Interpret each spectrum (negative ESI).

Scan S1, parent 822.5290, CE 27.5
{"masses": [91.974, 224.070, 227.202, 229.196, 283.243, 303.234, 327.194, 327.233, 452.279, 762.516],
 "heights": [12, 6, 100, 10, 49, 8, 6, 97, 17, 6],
 "assignment": ["", "C7H15NO5P-", "C14H27O2-", "C17H25-", "C21H31-", "C20H31O2-", "C14H32O6P-", "", "", ""]}
Which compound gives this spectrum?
Head-group and chain ions give phosphatidylcholine: PC 14:0_22:6, C44H76NO8P, [M+HCOO]-. Retention 7.0 min.

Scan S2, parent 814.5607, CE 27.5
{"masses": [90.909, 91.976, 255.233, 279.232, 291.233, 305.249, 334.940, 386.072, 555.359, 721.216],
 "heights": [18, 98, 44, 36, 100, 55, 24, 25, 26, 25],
 "assignment": ["", "", "C16H31O2-", "C18H31O2-", "C19H31O2-", "C20H33O2-", "", "", "", ""]}
What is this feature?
C44H81NO10P-; most likely C43H80NO8P as [M+HCOO]-. No structure assigned. Likely class: Glycerophospholipids. Estimated probability 0.90. Retention 8.9 min.

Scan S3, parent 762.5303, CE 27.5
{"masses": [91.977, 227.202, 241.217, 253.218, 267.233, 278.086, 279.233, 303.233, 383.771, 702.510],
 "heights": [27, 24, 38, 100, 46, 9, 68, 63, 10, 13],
 "assignment": ["", "C14H27O2-", "C15H29O2-", "C16H29O2-", "C17H31O2-", "C17H12NO3-", "C18H31O2-", "C20H31O2-", "", "C38H73NO8P- (loss of C2H4O2)"]}
Which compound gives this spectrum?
PC 31:1, C39H76NO8P, [M+HCOO]-; phosphatidylcholine by its class-specific fragments. Retention 8.0 min.

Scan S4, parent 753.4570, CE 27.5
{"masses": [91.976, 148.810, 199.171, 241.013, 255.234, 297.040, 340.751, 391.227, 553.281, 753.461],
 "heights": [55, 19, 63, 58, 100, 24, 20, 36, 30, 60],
 "assignment": ["", "", "C12H23O2-", "", "C16H31O2-", "", "", "", "C25H46O11P-", "C37H70O13P- (precursor)"]}
What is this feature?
Lipid: PI 12:0_16:0 (C37H71O13P, [M-H]-). Retention 6.3 min.

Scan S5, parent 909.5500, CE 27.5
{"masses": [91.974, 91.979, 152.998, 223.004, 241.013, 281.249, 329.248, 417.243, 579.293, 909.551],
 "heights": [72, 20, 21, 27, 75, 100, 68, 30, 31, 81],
 "assignment": ["", "", "", "", "", "C18H33O2-", "C22H33O2-", "", "C27H48O11P-", "C49H82O13P- (precursor)"]}
Best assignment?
Head-group and chain ions give phosphatidylinositol: PI 18:1_22:5, C49H83O13P, [M-H]-. Double-bond positions are not determined. Retention 8.7 min.

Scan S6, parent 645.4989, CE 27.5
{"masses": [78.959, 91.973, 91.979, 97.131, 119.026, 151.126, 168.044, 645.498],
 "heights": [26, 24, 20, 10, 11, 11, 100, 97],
 "assignment": ["O3P-", "", "", "", "", "", "C4H11NO4P-", "C35H70N2O6P- (precursor)"]}
What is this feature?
C35H70N2O6P-; most likely C35H71N2O6P as [M-H]-. No structure assigned. Likely class: Sphingolipids. Estimated probability 0.94. Retention 6.3 min.

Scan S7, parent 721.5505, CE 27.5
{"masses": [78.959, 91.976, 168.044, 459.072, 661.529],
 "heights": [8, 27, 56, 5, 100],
 "assignment": ["O3P-", "", "C4H11NO4P-", "", "C36H74N2O6P- (loss of C2H4O2)"]}
What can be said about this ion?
Level 3: SM 32:0;O2 | C37H77N2O6P | [M+HCOO]-. Retention 7.5 min.

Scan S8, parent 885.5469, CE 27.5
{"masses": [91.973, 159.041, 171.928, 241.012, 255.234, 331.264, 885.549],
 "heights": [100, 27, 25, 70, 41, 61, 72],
 "assignment": ["", "", "", "C6H10O8P-", "C16H31O2-", "C22H35O2-", "C47H82O13P- (precursor)"]}
What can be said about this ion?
[M-H]- of PI 16:0_22:4, C47H83O13P (rule-based lipid annotation). Retention 9.0 min.

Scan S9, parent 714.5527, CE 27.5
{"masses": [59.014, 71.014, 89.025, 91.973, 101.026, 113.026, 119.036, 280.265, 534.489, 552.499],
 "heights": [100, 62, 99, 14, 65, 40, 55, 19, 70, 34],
 "assignment": ["C2H3O2-", "C3H3O2-", "C3H5O3-", "", "C4H5O3-", "C5H5O3-", "C4H7O4-", "C18H34NO-", "C34H64NO3-", "C34H66NO4-"]}
Best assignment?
C40H76NO9-; most likely C40H77NO9 as [M-H]-. No structure assigned. Likely class: Sphingolipids. Estimated probability 0.99. Retention 8.5 min.

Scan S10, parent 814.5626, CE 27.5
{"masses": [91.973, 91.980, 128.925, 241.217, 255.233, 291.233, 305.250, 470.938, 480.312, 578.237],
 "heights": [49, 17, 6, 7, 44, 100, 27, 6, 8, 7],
 "assignment": ["", "", "", "C15H29O2-", "C16H31O2-", "C19H31O2-", "C20H33O2-", "", "C23H47NO7P-", ""]}
Which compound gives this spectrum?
Ion formula C44H81NO10P-; adduct and structure open. Likely class: Glycerophospholipids. Estimated probability 0.95. Retention 9.2 min.

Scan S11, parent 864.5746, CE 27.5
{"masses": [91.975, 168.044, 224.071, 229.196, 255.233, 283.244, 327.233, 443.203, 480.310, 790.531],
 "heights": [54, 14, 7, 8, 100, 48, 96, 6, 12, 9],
 "assignment": ["", "C4H11NO4P-", "", "C17H25-", "C16H31O2-", "C21H31-", "", "", "", ""]}
Annotation?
C48H83NO10P-; most likely C47H82NO8P as [M+HCOO]-. No structure assigned. Likely class: Glycerophospholipids. Estimated probability 0.93. Retention 8.5 min.

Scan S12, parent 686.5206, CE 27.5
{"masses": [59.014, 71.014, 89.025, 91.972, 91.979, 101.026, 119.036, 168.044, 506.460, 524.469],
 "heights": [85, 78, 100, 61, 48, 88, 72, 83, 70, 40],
 "assignment": ["C2H3O2-", "C3H3O2-", "C3H5O3-", "", "", "C4H5O3-", "C4H7O4-", "", "C32H60NO3-", "C32H62NO4-"]}
What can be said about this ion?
[M-H]- of HexCer 32:1;O3, C38H73NO9. Estimated probability 0.92. Retention 7.0 min.

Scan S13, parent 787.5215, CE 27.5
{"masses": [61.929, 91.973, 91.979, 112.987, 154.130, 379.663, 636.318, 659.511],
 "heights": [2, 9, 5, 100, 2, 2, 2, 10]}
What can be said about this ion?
Ion formula C39H77N2NaO10P-; adduct and structure open. This ion alone may not settle the call. Estimated probability 0.94. Retention 7.0 min.

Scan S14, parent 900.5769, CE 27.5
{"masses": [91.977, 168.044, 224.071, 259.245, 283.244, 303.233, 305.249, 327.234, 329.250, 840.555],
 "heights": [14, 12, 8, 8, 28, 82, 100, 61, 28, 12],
 "assignment": ["", "", "", "C19H31-", "C21H31-", "C20H31O2-", "C20H33O2-", "", "C22H33O2-", "C49H79NO8P- (loss of C2H4O2)"]}
Annotation?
Fragments are those of a phosphatidylcholine. Mass fits PC 42:9, C50H82NO8P, as [M+HCOO]-. Retention 8.2 min.

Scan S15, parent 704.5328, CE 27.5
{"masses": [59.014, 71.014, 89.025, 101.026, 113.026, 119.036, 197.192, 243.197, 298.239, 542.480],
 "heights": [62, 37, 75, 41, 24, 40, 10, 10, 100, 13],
 "assignment": ["C2H3O2-", "C3H3O2-", "C3H5O3-", "C4H5O3-", "C5H5O3-", "C4H7O4-", "C13H25O-", "C14H27O3-", "C17H32NO3-", "C32H64NO5-"]}
Annotation?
C38H74NO10-; most likely C38H75NO10 as [M-H]-. No structure assigned. Estimated probability 0.91. Retention 6.5 min.

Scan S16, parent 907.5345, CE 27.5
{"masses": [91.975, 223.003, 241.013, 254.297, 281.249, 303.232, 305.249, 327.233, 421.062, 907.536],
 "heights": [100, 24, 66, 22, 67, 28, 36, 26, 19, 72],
 "assignment": ["", "", "", "", "C18H33O2-", "C20H31O2-", "C20H33O2-", "", "", "C49H80O13P- (precursor)"]}
What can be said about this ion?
[M-H]- of PI 40:7, C49H81O13P (rule-based lipid annotation). Retention 7.7 min.

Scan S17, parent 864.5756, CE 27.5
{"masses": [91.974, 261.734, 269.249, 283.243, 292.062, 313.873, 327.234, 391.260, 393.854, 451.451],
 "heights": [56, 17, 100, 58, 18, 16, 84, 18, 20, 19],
 "assignment": ["", "", "C17H33O2-", "C21H31-", "", "", "", "", "", "C30H59O2-"]}
Which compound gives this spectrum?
Ion formula C48H83NO10P-; adduct and structure open. Likely class: Glycerophospholipids. Estimated probability 0.99. Retention 9.0 min.

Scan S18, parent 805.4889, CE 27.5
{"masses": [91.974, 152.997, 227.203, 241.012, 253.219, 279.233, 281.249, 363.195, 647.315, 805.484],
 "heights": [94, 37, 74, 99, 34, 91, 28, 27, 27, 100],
 "assignment": ["", "C3H6O5P-", "C14H27O2-", "C6H10O8P-", "C16H29O2-", "C18H31O2-", "C18H33O2-", "", "", "C41H74O13P- (precursor)"]}
Best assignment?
Fragments are those of a phosphatidylinositol. Mass fits PI 32:2, C41H75O13P, as [M-H]-. Retention 6.6 min.

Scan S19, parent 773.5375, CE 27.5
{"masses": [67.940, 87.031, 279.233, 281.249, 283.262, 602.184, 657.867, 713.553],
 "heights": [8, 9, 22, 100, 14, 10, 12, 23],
 "assignment": ["", "", "C18H31O2-", "C18H33O2-", "", "", "", ""]}
Annotation?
C42H78O10P-; most likely C42H79O10P as [M-H]-. No structure assigned. Likely class: Glycerophospholipids. Estimated probability 0.95. Retention 9.3 min.

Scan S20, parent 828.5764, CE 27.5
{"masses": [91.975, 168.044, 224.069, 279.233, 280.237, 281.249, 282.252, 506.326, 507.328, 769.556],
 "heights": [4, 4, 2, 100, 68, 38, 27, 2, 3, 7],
 "assignment": ["", "", "", "C18H31O2-", "", "C18H33O2-", "", "", "", ""]}
Identity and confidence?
C45H83NO10P-; most likely C44H82NO8P as [M+HCOO]-. No structure assigned. Likely class: Glycerophospholipids. Estimated probability 0.97. Retention 9.2 min.

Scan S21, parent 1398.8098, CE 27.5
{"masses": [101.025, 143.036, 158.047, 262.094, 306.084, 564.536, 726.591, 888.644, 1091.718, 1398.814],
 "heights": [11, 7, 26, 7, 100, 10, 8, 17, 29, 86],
 "assignment": ["C4H5O3-", "C6H7O4-", "C6H8NO4-", "C10H16NO7-", "C11H16NO9-", "", "", "", "", "C67H120N3O27- (precursor)"]}
What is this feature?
Ion formula C67H120N3O27-; adduct and structure open. Estimated probability 0.95. Retention 8.7 min.

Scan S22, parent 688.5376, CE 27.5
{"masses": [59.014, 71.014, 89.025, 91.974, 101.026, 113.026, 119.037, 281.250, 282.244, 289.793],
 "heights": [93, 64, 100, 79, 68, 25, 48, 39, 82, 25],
 "assignment": ["C2H3O2-", "C3H3O2-", "C3H5O3-", "", "C4H5O3-", "C5H5O3-", "C4H7O4-", "C18H33O2-", "C17H32NO2-", ""]}
Identity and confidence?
C38H74NO9-; most likely C38H75NO9 as [M-H]-. No structure assigned. Estimated probability 0.92. Retention 6.7 min.

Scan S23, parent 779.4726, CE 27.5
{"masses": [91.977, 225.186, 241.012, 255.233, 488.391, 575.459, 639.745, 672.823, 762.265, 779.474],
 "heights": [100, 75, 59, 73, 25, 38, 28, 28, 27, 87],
 "assignment": ["", "C14H25O2-", "C6H10O8P-", "C16H31O2-", "", "", "", "", "", "C39H72O13P- (precursor)"]}
What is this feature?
PI 14:1_16:0, C39H73O13P, [M-H]-; phosphatidylinositol by its class-specific fragments. Retention 6.5 min.

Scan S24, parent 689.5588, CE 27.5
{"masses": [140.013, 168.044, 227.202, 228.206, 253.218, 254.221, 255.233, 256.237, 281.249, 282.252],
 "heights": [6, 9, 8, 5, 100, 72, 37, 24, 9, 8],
 "assignment": ["", "C4H11NO4P-", "C14H27O2-", "", "C16H29O2-", "", "C16H31O2-", "", "C18H33O2-", ""]}
What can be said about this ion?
Ion formula C38H78N2O6P-; adduct and structure open. This ion alone may not settle the call. Estimated probability 0.97. Retention 9.2 min.

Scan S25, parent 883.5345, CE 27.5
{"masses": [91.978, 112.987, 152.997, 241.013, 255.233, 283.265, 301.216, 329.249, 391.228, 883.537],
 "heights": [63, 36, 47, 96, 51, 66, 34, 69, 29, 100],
 "assignment": ["", "C4HO4-", "C3H6O5P-", "", "C16H31O2-", "C18H35O2-", "C20H29O2-", "C22H33O2-", "", "C47H80O13P- (precursor)"]}
Best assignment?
Level 3: PI 38:5 | C47H81O13P | [M-H]-. Retention 8.7 min.

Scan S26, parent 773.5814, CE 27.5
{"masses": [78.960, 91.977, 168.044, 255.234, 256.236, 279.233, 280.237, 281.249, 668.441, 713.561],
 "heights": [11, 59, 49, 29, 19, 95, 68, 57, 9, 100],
 "assignment": ["O3P-", "", "C4H11NO4P-", "C16H31O2-", "", "C18H31O2-", "", "C18H33O2-", "", "C40H78N2O6P- (loss of C2H4O2)"]}
Annotation?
[M+HCOO]- of SM 36:2;O2, C41H81N2O6P. Estimated probability 0.96. Retention 9.0 min.

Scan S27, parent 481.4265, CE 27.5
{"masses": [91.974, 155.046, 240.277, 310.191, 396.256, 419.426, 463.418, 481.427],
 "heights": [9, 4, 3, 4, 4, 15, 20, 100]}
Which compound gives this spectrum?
No confident match or formula. Retention 6.8 min.

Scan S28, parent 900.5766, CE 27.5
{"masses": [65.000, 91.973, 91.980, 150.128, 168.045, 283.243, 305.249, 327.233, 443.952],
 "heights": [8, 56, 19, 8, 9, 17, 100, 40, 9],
 "assignment": ["", "", "", "C10H16N-", "", "C21H31-", "C20H33O2-", "", ""]}
Best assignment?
Ion formula C51H83NO10P-; adduct and structure open. Likely class: Glycerophospholipids. Estimated probability 1.00. Retention 7.8 min.

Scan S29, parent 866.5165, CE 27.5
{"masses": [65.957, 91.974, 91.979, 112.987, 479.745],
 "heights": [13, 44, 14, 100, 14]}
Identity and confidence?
Ion formula C44H78NNaO12P-; adduct and structure open. This ion alone may not settle the call. Estimated probability 0.92. Retention 7.4 min.

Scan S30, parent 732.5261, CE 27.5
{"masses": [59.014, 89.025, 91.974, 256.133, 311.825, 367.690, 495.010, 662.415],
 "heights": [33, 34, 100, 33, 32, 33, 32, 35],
 "assignment": ["C2H3O2-", "C3H5O3-", "", "", "", "", "", ""]}
Which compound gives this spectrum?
Ion formula C39H74NO11-; adduct and structure open. This ion alone may not settle the call. Estimated probability 0.96. Retention 7.0 min.

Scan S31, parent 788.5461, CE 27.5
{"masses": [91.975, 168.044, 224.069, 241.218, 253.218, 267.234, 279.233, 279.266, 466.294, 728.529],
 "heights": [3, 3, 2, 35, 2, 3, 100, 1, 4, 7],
 "assignment": ["", "", "", "C15H29O2-", "", "", "C18H31O2-", "", "C22H45NO7P-", "C40H75NO8P- (loss of C2H4O2)"]}
Which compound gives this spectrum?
Level 3: PC 15:0_18:2 | C41H78NO8P | [M+HCOO]-. Retention 8.3 min.

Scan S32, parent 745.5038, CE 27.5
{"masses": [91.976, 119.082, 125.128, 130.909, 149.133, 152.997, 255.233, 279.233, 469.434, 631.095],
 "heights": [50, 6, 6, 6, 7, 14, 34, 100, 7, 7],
 "assignment": ["", "", "", "", "C11H17-", "C3H6O5P-", "C16H31O2-", "C18H31O2-", "", ""]}
Best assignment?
Lipid: PG 16:0_18:2 (C40H75O10P, [M-H]-). Retention 8.6 min.

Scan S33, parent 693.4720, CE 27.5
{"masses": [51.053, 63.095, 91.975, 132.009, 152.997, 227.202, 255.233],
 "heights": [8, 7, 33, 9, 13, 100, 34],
 "assignment": ["", "", "", "", "C3H6O5P-", "C14H27O2-", "C16H31O2-"]}
What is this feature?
Head-group and chain ions give phosphatidylglycerol (or its isomer BMP): PG 14:0_16:0, C36H71O10P, [M-H]-. Retention 8.1 min.

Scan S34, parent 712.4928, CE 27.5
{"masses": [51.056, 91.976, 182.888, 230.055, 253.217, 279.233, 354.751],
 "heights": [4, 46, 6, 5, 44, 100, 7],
 "assignment": ["", "", "", "", "C16H29O2-", "C18H31O2-", ""]}
Which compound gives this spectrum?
C39H71NO8P-; most likely C39H72NO8P as [M-H]-. No structure assigned. Likely class: Glycerophospholipids. Estimated probability 0.97. Retention 8.0 min.

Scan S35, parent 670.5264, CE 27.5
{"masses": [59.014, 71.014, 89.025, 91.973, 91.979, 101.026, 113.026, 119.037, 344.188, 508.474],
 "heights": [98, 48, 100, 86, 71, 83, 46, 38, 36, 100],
 "assignment": ["C2H3O2-", "C3H3O2-", "C3H5O3-", "", "", "C4H5O3-", "C5H5O3-", "C4H7O4-", "C20H26NO4-", "C32H62NO3-"]}
Which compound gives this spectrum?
[M-H]- of HexCer 32:1;O2, C38H73NO8. Estimated probability 0.93. Retention 7.4 min.

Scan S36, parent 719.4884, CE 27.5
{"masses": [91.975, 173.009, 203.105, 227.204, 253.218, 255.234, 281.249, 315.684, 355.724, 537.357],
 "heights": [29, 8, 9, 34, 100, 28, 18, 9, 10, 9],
 "assignment": ["", "C6H5O6-", "", "C14H27O2-", "C16H29O2-", "C16H31O2-", "C18H33O2-", "", "", "C27H54O8P-"]}
Identity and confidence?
C38H72O10P-; most likely C38H73O10P as [M-H]-. No structure assigned. Estimated probability 0.97. Retention 8.2 min.

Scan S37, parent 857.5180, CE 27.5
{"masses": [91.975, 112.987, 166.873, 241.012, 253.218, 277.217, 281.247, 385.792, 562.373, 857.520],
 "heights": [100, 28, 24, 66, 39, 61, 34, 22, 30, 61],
 "assignment": ["", "C4HO4-", "", "C6H10O8P-", "C16H29O2-", "C18H29O2-", "C18H33O2-", "", "", "C45H78O13P- (precursor)"]}
Best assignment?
Head-group and chain ions give phosphatidylinositol: PI 18:1_18:3, C45H79O13P, [M-H]-. Double-bond positions are not determined. Retention 7.6 min.

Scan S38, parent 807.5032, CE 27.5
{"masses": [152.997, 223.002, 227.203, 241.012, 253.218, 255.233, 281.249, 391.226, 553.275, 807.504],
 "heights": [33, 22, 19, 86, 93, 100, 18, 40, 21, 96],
 "assignment": ["C3H6O5P-", "C6H8O7P-", "C14H27O2-", "C6H10O8P-", "C16H29O2-", "C16H31O2-", "C18H33O2-", "", "C25H46O11P-", "C41H76O13P- (precursor)"]}
Identity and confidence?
[M-H]- of PI 16:0_16:1, C41H77O13P (rule-based lipid annotation). Retention 7.8 min.

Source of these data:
Organism: Mus musculus
MS platform: Thermo Q Exactive Orbitrap
Material: blood plasma
Medium: linoleic acid-enriched diet
Treatment: dimethyl fumarate
This injection: chromatography: Reversed phase; Thermo Acclaim C30 (150 x 2.1mm,3um); sample source: Plasma; diet: LA
Study: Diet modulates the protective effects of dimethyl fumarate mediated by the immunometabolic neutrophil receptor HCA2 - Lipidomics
